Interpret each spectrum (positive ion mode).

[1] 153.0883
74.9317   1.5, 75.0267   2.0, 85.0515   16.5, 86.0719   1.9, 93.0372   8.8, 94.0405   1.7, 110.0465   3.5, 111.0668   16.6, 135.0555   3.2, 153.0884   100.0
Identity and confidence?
The ion is C5H9N6+. Eluted at 114 s.
Ranked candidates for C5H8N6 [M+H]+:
  6-(ethylideneamino)-1,3,5-triazine-2,4-diamine, CC=Nc1nc(N)nc(N)n1 (7%)
  6-(aziridin-1-yl)-1,3,5-triazine-2,4-diamine, Nc1nc(N)nc(N2CC2)n1 (6%)
  4-imino-7,8-dihydro-6H-imidazo[1,2-a][1,3,5]triazin-2-amine, N=c1nc(N)nc2n1CCN2 (5%)
  none of these (82%)
Fragment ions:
  86.0719 = C3H8N3+ (loss of C2HN3)
  111.0668 = C4H7N4+ (loss of CH2N2)
  153.0884 = C5H9N6+ (precursor)

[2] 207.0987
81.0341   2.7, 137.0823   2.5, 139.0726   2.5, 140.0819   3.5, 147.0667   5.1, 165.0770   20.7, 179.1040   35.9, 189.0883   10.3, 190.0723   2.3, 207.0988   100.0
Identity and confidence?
Likely formula C8H10N6O ([M+H]+, ion C8H11N6O+). Eluted at 118 s.
Fragment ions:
  137.0823 = C6H9N4+ (loss of C2H2N2O)
  140.0819 = C6H10N3O+ (loss of C2HN3)
  147.0667 = C7H7N4+ (loss of CH4N2O)
  165.0770 = C7H9N4O+ (loss of CH2N2)
  179.1040 = C7H11N6+ (loss of CO)
  189.0883 = C8H9N6+ (loss of H2O)
  190.0723 = C8H8N5O+ (loss of NH3)
  207.0988 = C8H11N6O+ (precursor)

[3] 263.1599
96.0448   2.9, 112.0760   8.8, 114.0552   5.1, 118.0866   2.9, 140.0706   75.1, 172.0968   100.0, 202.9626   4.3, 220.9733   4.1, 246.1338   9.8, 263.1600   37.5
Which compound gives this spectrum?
Likely formula C11H22N2O5 ([M+H]+, ion C11H23N2O5+). Eluted at 120 s.
Fragment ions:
  112.0760 = C6H10NO+
  114.0552 = C5H8NO2+
  140.0706 = C7H10NO2+
  172.0968 = C8H14NO3+ (loss of C3H9NO2)
  246.1338 = C11H20NO5+ (loss of NH3)
  263.1600 = C11H23N2O5+ (precursor)

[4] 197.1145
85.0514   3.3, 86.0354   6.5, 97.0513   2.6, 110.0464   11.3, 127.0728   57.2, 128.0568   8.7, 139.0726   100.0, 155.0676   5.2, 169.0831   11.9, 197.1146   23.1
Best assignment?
Likely formula C7H12N6O ([M+H]+, ion C7H13N6O+). Eluted at 121 s.
Ranked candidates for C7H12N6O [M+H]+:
  CC(=O)CCNc1nc(N)nc(N)n1 (in silico) (19%)
  2-N-(prop-2-enoxymethyl)-1,3,5-triazine-2,4,6-triamine, C=CCOCNc1nc(N)nc(N)n1 (14%)
  none of these (67%)

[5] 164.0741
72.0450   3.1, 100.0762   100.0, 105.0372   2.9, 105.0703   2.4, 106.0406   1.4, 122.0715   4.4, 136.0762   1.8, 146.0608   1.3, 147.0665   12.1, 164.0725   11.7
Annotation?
The ion is C6H14NO2S+. Eluted at 132 s.
Fragment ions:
  100.0762 = C5H10NO+ (loss of CH4OS)
  164.0725 = C6H14NO2S+ (precursor)

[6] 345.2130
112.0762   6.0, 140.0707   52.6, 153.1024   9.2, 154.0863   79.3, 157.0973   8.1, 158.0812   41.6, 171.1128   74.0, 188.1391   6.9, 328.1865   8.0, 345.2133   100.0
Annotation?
Likely formula C15H28N4O5 ([M+H]+, ion C15H29N4O5+). Eluted at 139 s.
Fragment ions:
  112.0762 = C6H10NO+
  140.0707 = C7H10NO2+
  153.1024 = C8H13N2O+
  154.0863 = C8H12NO2+
  157.0973 = C7H13N2O2+
  158.0812 = C7H12NO3+
  171.1128 = C8H15N2O2+
  188.1391 = C8H18N3O2+
  328.1865 = C15H26N3O5+ (loss of NH3)
  345.2133 = C15H29N4O5+ (precursor)

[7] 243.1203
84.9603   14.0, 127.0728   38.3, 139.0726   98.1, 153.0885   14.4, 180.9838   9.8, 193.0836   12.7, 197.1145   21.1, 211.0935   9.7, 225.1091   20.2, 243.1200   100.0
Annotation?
Formula only (level 4): C8H14N6O3, [M+H]+. Eluted at 140 s.
Fragment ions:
  193.0836 = C7H9N6O+ (loss of CH6O2)
  197.1145 = C7H13N6O+ (loss of CH2O2)
  211.0935 = C7H11N6O2+ (loss of CH4O)
  225.1091 = C8H13N6O2+ (loss of H2O)
  243.1200 = C8H15N6O3+ (precursor)

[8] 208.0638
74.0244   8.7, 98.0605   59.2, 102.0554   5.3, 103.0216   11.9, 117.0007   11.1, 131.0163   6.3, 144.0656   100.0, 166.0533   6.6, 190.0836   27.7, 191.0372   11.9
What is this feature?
Likely formula C7H13NO4S ([M+H]+, ion C7H14NO4S+). Eluted at 143 s.
Ranked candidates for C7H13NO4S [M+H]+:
  N-Acetylmethionine sulfoxide, CC(=O)NC(CCS(C)=O)C(=O)O (49%)
  none of these (51%)
Fragment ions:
  74.0244 = C2H4NO2+
  98.0605 = C5H8NO+
  102.0554 = C4H8NO2+
  103.0216 = C4H7OS+
  117.0007 = C4H5O2S+ (loss of C3H9NO2)
  131.0163 = C5H7O2S+ (loss of C2H7NO2)
  144.0656 = C6H10NO3+ (loss of CH4OS)
  166.0533 = C5H12NO3S+ (loss of C2H2O)
  191.0372 = C7H11O4S+ (loss of NH3)

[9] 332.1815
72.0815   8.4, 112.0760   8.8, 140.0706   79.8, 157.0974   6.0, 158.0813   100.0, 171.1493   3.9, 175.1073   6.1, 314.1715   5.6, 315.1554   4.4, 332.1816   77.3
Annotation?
The ion is C14H26N3O6+. Eluted at 144 s.
Fragment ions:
  72.0815 = C4H10N+
  112.0760 = C6H10NO+
  140.0706 = C7H10NO2+
  157.0974 = C7H13N2O2+
  158.0813 = C7H12NO3+
  175.1073 = C7H15N2O3+
  314.1715 = C14H24N3O5+ (loss of H2O)
  315.1554 = C14H23N2O6+ (loss of NH3)
  332.1816 = C14H26N3O6+ (precursor)

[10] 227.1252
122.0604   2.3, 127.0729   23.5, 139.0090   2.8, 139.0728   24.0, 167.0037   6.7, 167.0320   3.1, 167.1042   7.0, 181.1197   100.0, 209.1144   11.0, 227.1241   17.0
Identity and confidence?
Likely formula C8H14N6O2 ([M+H]+, ion C8H15N6O2+). Eluted at 144 s.
Ranked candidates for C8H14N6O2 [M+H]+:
  CC(C)C(Nc1nc(N)nc(N)n1)C(=O)O (in silico) (6%)
  CCCC(Nc1nc(N)nc(N)n1)C(=O)O (in silico) (4%)
  none of these (90%)
Fragment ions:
  167.1042 = C6H11N6+ (loss of C2H4O2)
  181.1197 = C7H13N6+ (loss of CH2O2)
  209.1144 = C8H13N6O+ (loss of H2O)
  227.1241 = C8H15N6O2+ (precursor)

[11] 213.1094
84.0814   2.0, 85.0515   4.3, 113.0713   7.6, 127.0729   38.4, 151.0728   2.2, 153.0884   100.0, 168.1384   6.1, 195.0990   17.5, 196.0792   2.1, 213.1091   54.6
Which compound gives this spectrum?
Tentative composition C7H13N6O2+. Eluted at 147 s.
Fragment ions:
  113.0713 = C5H9N2O+
  195.0990 = C7H11N6O+ (loss of H2O)
  213.1091 = C7H13N6O2+ (precursor)

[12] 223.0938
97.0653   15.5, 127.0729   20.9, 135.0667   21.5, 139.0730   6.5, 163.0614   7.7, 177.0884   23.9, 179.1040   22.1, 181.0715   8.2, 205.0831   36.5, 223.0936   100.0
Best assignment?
Likely formula C8H10N6O2 ([M+H]+, ion C8H11N6O2+). Eluted at 151 s.
Ranked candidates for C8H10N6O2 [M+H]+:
  C#CCC(Nc1nc(N)nc(N)n1)C(=O)O (in silico) (17%)
  none of these (83%)
Fragment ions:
  135.0667 = C6H7N4+ (loss of C2H4N2O2)
  163.0614 = C7H7N4O+ (loss of CH4N2O)
  177.0884 = C7H9N6+ (loss of CH2O2)
  179.1040 = C7H11N6+ (loss of CO2)
  181.0715 = C7H9N4O2+ (loss of CH2N2)
  205.0831 = C8H9N6O+ (loss of H2O)
  223.0936 = C8H11N6O2+ (precursor)

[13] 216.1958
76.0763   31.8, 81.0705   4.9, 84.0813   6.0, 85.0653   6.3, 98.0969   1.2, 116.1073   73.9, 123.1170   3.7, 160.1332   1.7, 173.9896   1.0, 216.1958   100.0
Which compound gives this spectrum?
The ion is C12H26NO2+. Eluted at 151 s.
Fragment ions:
  76.0763 = C3H10NO+
  81.0705 = C6H9+
  84.0813 = C5H10N+
  85.0653 = C5H9O+
  116.1073 = C6H14NO+
  123.1170 = C9H15+ (loss of C3H11NO2)
  216.1958 = C12H26NO2+ (precursor)

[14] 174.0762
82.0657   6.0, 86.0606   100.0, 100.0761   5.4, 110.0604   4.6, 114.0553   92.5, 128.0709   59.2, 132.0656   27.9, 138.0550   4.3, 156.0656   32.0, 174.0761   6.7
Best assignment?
Level 3: related to the [M+H]+ ion of Alaremycin 2, CC(=O)NC(C)C(=O)CCC(=O)O, with -CH2 (-14.0157 Da). 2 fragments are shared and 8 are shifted. Ion C7H12NO4+, neutral C7H11NO4. The formula is firmer than the structure. Eluted at 154 s.
Fragment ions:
  82.0657 = C5H8N+ (loss of C2H4O4)
  86.0606 = C4H8NO+ (loss of C3H4O3)
  100.0761 = C5H10NO+ (loss of C2H2O3)
  110.0604 = C6H8NO+ (loss of CH2O2 + H2O)
  114.0553 = C5H8NO2+ (loss of C2H4O2)
  128.0709 = C6H10NO2+ (loss of CH2O2)
  132.0656 = C5H10NO3+ (loss of C2H2O)
  138.0550 = C7H8NO2+ (loss of 2 H2O)
  156.0656 = C7H10NO3+ (loss of H2O)
  174.0761 = C7H12NO4+ (precursor)

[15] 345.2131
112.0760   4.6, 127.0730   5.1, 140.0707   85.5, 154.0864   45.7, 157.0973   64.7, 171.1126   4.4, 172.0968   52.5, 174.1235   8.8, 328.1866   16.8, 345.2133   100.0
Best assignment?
Likely formula C15H28N4O5 ([M+H]+, ion C15H29N4O5+). Eluted at 163 s.
Fragment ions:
  112.0760 = C6H10NO+
  140.0707 = C7H10NO2+
  154.0864 = C8H12NO2+
  157.0973 = C7H13N2O2+
  171.1126 = C8H15N2O2+
  172.0968 = C8H14NO3+
  174.1235 = C7H16N3O2+
  328.1866 = C15H26N3O5+ (loss of NH3)
  345.2133 = C15H29N4O5+ (precursor)

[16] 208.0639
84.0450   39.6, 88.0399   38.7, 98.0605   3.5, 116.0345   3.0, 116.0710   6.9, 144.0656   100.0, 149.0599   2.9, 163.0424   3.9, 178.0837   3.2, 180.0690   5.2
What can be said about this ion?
Likely formula C7H13NO4S ([M+H]+, ion C7H14NO4S+). Eluted at 168 s.
Fragment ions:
  84.0450 = C4H6NO+
  88.0399 = C3H6NO2+
  116.0710 = C5H10NO2+ (loss of C2H4O2S)
  144.0656 = C6H10NO3+ (loss of CH4OS)
  180.0690 = C6H14NO3S+ (loss of CO)

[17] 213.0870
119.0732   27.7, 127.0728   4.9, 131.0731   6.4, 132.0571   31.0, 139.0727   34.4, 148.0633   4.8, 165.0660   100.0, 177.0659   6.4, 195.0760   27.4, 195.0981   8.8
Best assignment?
[M+H]+ of C9H12N2O4: NC(CO)C(O)c1ccc([N+](=O)[O-])cc1. Eluted at 168 s.
Ranked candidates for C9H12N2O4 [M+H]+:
  NC(CO)C(O)c1ccc([N+](=O)[O-])cc1 (97%)
  none of these (3%)
Fragment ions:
  119.0732 = C8H9N+•
  165.0660 = C8H9N2O2+ (loss of CH4O2)
  177.0659 = C9H9N2O2+ (loss of 2 H2O)
  195.0760 = C9H11N2O3+ (loss of H2O)

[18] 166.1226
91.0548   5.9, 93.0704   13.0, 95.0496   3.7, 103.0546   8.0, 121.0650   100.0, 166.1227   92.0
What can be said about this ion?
The ion is C10H16NO+. Eluted at 171 s.
Fragment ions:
  91.0548 = C7H7+ (loss of C3H9NO)
  93.0704 = C7H9+ (loss of C3H7NO)
  103.0546 = C8H7+ (loss of C2H9NO)
  121.0650 = C8H9O+ (loss of C2H7N)
  166.1227 = C10H16NO+ (precursor)

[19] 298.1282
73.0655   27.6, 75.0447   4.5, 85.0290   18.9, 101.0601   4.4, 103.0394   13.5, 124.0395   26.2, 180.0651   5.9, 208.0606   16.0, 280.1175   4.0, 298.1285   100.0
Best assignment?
The ion is C14H20NO6+. Eluted at 179 s.
Fragment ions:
  73.0655 = C4H9O+
  75.0447 = C3H7O2+
  85.0290 = C4H5O2+
  101.0601 = C5H9O2+
  103.0394 = C4H7O3+
  124.0395 = C6H6NO2+
  180.0651 = C9H10NO3+
  208.0606 = C10H10NO4+ (loss of C4H10O2)
  298.1285 = C14H20NO6+ (precursor)

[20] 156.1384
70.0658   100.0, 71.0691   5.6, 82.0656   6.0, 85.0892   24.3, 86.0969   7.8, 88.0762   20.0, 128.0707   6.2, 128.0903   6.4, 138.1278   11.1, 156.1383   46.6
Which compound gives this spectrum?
Likely formula C9H17NO ([M+H]+, ion C9H18NO+). Eluted at 189 s.
Fragment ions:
  70.0658 = C4H8N+ (loss of C5H10O)
  82.0656 = C5H8N+ (loss of C4H10O)
  86.0969 = C5H12N+ (loss of C4H6O)
  88.0762 = C4H10NO+ (loss of C5H8)
  138.1278 = C9H16N+ (loss of H2O)
  156.1383 = C9H18NO+ (precursor)

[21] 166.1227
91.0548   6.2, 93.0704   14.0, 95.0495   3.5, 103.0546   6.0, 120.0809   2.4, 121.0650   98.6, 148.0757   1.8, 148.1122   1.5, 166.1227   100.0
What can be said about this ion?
The ion is C10H16NO+. Eluted at 195 s.
Fragment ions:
  91.0548 = C7H7+ (loss of C3H9NO)
  93.0704 = C7H9+ (loss of C3H7NO)
  103.0546 = C8H7+ (loss of C2H9NO)
  121.0650 = C8H9O+ (loss of C2H7N)
  166.1227 = C10H16NO+ (precursor)

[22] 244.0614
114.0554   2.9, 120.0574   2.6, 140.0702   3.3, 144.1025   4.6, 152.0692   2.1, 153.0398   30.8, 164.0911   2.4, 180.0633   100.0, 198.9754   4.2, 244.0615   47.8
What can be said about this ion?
Likely formula C8H15NO4S ([M+Na]+, ion C8H15NNaO4S+). This ion alone may not settle the call. Eluted at 198 s.
Fragment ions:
  144.1025 = C7H14NO2+ (loss of CHNaO2S)
  180.0633 = C7H11NNaO3+ (loss of CH4OS)
  244.0615 = C8H15NNaO4S+ (precursor)

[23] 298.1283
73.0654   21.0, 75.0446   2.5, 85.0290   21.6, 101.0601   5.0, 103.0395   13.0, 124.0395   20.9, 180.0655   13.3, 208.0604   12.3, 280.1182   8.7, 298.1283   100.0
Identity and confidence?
The ion is C14H20NO6+. Eluted at 204 s.
Fragment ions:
  73.0654 = C4H9O+
  75.0446 = C3H7O2+
  85.0290 = C4H5O2+
  101.0601 = C5H9O2+
  103.0395 = C4H7O3+
  124.0395 = C6H6NO2+
  180.0655 = C9H10NO3+
  208.0604 = C10H10NO4+ (loss of C4H10O2)
  280.1182 = C14H18NO5+ (loss of H2O)
  298.1283 = C14H20NO6+ (precursor)

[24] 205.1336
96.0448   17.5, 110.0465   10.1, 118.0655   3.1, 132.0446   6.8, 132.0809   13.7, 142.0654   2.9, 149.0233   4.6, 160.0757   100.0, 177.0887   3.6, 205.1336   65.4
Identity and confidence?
Likely formula C12H16N2O ([M+H]+, ion C12H17N2O+). Eluted at 210 s.
Ranked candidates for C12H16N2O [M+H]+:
  Psilocin, CN(C)CCc1c[nH]c2cccc(O)c12 (10%)
  CN(C)CCC1C(=O)Nc2ccccc21 (in silico) (4%)
  Bufotenine, CN(C)CCc1c[nH]c2ccc(O)cc12 (4%)
  none of these (82%)
Fragment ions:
  96.0448 = C5H6NO+
  132.0446 = C8H6NO+ (loss of C4H11N)
  132.0809 = C9H10N+ (loss of C3H7NO)
  160.0757 = C10H10NO+ (loss of C2H7N)
  205.1336 = C12H17N2O+ (precursor)

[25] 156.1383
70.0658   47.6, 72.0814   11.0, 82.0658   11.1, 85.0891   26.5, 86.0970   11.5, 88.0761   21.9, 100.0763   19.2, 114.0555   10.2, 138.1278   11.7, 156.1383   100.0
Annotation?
The ion is C9H18NO+. Eluted at 213 s.
Fragment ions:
  70.0658 = C4H8N+ (loss of C5H10O)
  72.0814 = C4H10N+ (loss of C5H8O)
  82.0658 = C5H8N+ (loss of C4H10O)
  86.0970 = C5H12N+ (loss of C4H6O)
  88.0761 = C4H10NO+ (loss of C5H8)
  100.0763 = C5H10NO+ (loss of C4H8)
  138.1278 = C9H16N+ (loss of H2O)
  156.1383 = C9H18NO+ (precursor)

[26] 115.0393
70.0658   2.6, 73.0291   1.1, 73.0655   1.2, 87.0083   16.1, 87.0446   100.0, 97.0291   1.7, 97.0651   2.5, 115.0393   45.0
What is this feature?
The ion is C5H7O3+. Eluted at 220 s.
Fragment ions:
  87.0083 = C3H3O3+ (loss of C2H4)
  87.0446 = C4H7O2+ (loss of CO)
  115.0393 = C5H7O3+ (precursor)

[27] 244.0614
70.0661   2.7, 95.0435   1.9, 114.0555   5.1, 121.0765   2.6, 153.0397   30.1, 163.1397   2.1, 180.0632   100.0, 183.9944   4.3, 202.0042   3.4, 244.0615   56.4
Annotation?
Likely formula C8H15NO4S ([M+Na]+, ion C8H15NNaO4S+). This ion alone may not settle the call. Eluted at 223 s.
Fragment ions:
  114.0555 = C5H8NO2+
  180.0632 = C7H11NNaO3+ (loss of CH4OS)
  244.0615 = C8H15NNaO4S+ (precursor)

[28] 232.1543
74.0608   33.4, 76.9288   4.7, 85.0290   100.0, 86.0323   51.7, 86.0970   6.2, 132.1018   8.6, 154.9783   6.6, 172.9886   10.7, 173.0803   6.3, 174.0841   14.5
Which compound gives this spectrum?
The ion is C11H22NO4+. Eluted at 223 s.
Fragment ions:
  74.0608 = C3H8NO+
  85.0290 = C4H5O2+
  86.0970 = C5H12N+
  132.1018 = C6H14NO2+
  173.0803 = C8H13O4+ (loss of C3H9N)

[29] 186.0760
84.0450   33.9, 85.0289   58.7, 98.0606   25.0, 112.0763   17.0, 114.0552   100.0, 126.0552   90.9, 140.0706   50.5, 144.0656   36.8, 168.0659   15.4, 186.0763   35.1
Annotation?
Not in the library, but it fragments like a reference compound (CC(=O)OCC(NC(C)C(=O)O)C(=O)O) offset by -34.0055 = -H2O2. (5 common, 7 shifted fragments) That gives C8H11NO4 ([M+H]+). The scaffold is a hypothesis. Eluted at 227 s.
Fragment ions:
  84.0450 = C4H6NO+
  98.0606 = C5H8NO+ (loss of C3H4O3)
  114.0552 = C5H8NO2+ (loss of C3H4O2)
  126.0552 = C6H8NO2+ (loss of C2H4O2)
  140.0706 = C7H10NO2+ (loss of CH2O2)
  144.0656 = C6H10NO3+ (loss of C2H2O)
  168.0659 = C8H10NO3+ (loss of H2O)
  186.0763 = C8H12NO4+ (precursor)

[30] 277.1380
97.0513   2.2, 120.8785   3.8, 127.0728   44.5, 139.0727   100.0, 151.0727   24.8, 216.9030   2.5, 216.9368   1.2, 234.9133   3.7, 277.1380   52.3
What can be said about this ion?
Not annotated. Eluted at 233 s.

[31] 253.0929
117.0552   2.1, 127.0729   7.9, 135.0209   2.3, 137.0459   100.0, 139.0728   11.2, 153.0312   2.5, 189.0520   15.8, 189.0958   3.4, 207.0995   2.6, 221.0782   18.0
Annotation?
Likely formula C10H12N4O4 ([M+H]+, ion C10H13N4O4+). Eluted at 237 s.
Fragment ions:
  137.0459 = C5H5N4O+

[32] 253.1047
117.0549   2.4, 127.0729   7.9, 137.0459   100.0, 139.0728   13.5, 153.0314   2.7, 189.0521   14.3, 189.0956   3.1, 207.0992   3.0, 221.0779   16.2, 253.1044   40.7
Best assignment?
Tentative composition C9H13N6O3+. Eluted at 239 s.
Fragment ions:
  137.0459 = C5H5N4O+
  189.0521 = C7H5N6O+ (loss of C2H8O2)
  221.0779 = C8H9N6O2+ (loss of CH4O)
  253.1044 = C9H13N6O3+ (precursor)

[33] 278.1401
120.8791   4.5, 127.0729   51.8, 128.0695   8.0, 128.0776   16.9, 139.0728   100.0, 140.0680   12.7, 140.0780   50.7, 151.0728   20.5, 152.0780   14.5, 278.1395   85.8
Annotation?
Not annotated. Eluted at 241 s.

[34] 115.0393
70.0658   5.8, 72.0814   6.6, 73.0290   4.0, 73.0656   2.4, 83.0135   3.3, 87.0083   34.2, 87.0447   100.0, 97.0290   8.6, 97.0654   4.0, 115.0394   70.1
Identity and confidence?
The ion is C5H7O3+. Eluted at 245 s.
Fragment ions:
  73.0290 = C3H5O2+ (loss of C2H2O)
  87.0083 = C3H3O3+ (loss of C2H4)
  87.0447 = C4H7O2+ (loss of CO)
  97.0290 = C5H5O2+ (loss of H2O)
  115.0394 = C5H7O3+ (precursor)

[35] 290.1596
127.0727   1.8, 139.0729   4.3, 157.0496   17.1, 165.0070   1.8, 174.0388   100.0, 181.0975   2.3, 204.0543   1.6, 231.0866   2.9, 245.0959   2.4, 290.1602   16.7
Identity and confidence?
Unknown. Eluted at 247 s.

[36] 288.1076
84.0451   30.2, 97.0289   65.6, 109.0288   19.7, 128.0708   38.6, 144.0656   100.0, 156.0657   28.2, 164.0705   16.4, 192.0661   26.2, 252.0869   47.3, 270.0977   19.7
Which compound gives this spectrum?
The ion is C12H18NO7+. Eluted at 254 s.
Fragment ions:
  84.0451 = C4H6NO+
  97.0289 = C5H5O2+
  109.0288 = C6H5O2+
  128.0708 = C6H10NO2+
  144.0656 = C6H10NO3+
  156.0657 = C7H10NO3+
  164.0705 = C9H10NO2+
  192.0661 = C10H10NO3+ (loss of C2H8O4)
  252.0869 = C12H14NO5+ (loss of 2 H2O)
  270.0977 = C12H16NO6+ (loss of H2O)

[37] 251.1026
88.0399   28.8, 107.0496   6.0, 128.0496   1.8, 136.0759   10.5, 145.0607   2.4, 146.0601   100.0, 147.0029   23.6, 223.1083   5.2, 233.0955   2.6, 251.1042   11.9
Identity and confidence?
The ion is C12H15N2O4+. Eluted at 269 s.
Ranked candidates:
  Cyclo-(D-seryl-tyrosyl), O=C1NC(Cc2ccc(O)cc2)C(=O)NC1CO as [M+H]+ (8%)
  Ser-Tyr, NC(CO)C(=O)NC(Cc1ccc(O)cc1)C(=O)O as [M+H-H2O]+ (4%)
  none of these (88%)
Fragment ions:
  88.0399 = C3H6NO2+
  107.0496 = C7H7O+
  136.0759 = C8H10NO+
  146.0601 = C9H8NO+
  223.1083 = C11H15N2O3+ (loss of CO)
  251.1042 = C12H15N2O4+ (precursor)

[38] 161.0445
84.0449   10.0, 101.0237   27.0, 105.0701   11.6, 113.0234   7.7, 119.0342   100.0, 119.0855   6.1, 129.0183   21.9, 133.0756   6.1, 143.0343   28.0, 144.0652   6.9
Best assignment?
The ion is C6H9O5+. Eluted at 272 s.
Fragment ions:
  101.0237 = C4H5O3+ (loss of C2H4O2)
  113.0234 = C5H5O3+ (loss of CH4O2)
  119.0342 = C4H7O4+ (loss of C2H2O)
  129.0183 = C5H5O4+ (loss of CH4O)
  143.0343 = C6H7O4+ (loss of H2O)

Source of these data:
Species named by the depositors: Streptomyces
Instrument: Q Exactive
Extract: methanol
Title: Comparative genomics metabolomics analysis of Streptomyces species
